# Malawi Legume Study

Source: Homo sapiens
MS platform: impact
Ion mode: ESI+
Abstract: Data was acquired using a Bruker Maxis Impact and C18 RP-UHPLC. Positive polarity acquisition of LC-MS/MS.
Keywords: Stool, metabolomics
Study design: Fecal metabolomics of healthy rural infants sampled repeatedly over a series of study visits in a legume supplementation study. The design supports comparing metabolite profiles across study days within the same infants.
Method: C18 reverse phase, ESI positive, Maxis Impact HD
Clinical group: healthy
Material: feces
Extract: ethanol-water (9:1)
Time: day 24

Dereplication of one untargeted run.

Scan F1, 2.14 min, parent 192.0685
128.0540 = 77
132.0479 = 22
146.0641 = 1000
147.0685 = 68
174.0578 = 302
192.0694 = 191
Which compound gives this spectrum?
Likely formula C7H13NO3S ([M+H]+, ion C7H14NO3S+). Confidence 0.81.
Fragment ions: 128.0540: C6H10NS+ (CH2O2 + H2O lost); 146.0641: C6H12NOS+ (CH2O2 lost); 174.0578: C7H12NO2S+ (H2O lost); 192.0694: C7H14NO3S+ (precursor)

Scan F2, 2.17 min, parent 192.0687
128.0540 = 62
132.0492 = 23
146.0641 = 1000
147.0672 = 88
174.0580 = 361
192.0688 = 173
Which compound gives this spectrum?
Likely formula C7H13NO3S ([M+H]+, ion C7H14NO3S+). Confidence 0.81.
Fragment ions: 128.0540: C6H10NS+ (CH2O2 + H2O lost); 146.0641: C6H12NOS+ (CH2O2 lost); 174.0580: C7H12NO2S+ (H2O lost); 192.0688: C7H14NO3S+ (precursor)

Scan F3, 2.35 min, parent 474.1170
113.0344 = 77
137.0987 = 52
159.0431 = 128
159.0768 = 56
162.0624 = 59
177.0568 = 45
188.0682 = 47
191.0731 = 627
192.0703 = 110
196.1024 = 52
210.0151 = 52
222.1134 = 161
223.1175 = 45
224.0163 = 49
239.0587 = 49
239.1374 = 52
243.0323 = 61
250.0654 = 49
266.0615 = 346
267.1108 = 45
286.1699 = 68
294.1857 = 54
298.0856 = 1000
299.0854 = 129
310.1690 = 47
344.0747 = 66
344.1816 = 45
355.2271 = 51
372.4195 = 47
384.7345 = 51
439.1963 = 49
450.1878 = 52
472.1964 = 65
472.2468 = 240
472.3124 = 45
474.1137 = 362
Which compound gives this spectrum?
Unknown.

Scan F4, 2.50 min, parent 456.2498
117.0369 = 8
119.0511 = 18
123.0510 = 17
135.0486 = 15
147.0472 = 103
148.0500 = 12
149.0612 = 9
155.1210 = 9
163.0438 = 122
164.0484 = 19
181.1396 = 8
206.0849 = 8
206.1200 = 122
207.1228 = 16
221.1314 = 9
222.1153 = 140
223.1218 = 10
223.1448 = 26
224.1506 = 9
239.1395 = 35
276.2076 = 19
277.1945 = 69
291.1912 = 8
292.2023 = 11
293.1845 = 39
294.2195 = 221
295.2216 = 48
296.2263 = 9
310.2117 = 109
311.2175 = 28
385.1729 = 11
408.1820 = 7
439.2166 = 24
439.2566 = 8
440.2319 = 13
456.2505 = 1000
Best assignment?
Likely formula C25H33N3O5 ([M+H]+, ion C25H34N3O5+). Confidence 0.97.
Fragment ions: 223.1218: C15H15N2+; 223.1448: C12H19N2O2+; 239.1395: C12H19N2O3+; 276.2076: C16H26N3O+ (C9H8O4 lost); 277.1945: C21H25+ (C4H9N3O5 lost); 292.2023: C16H26N3O2+ (C9H8O3 lost); 293.1845: C16H25N2O3+ (C9H9NO2 lost); 310.2117: C16H28N3O3+ (C9H6O2 lost); 385.1729: C21H25N2O5+ (C4H9N lost); 456.2505: C25H34N3O5+ (precursor)

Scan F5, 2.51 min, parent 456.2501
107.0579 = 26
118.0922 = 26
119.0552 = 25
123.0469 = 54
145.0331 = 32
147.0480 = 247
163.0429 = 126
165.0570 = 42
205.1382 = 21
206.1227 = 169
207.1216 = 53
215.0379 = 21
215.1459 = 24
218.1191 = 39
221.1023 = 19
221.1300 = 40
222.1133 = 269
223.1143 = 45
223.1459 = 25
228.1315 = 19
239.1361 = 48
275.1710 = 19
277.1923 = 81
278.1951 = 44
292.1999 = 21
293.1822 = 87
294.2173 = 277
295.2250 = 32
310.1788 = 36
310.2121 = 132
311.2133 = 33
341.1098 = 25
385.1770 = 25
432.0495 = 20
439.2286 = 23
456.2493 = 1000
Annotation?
Likely formula C25H33N3O5 ([M+H]+, ion C25H34N3O5+). Confidence 0.96.
Fragment ions: 218.1191: C13H16NO2+; 221.1300: C12H17N2O2+; 222.1133: C12H16NO3+; 223.1459: C12H19N2O2+; 277.1923: C16H25N2O2+ (C9H9NO3 lost); 278.1951: C13H28NO5+ (C12H6N2 lost); 294.2173: C16H28N3O2+ (C9H6O3 lost); 310.2121: C16H28N3O3+ (C9H6O2 lost); 385.1770: C21H25N2O5+ (C4H9N lost); 456.2493: C25H34N3O5+ (precursor)
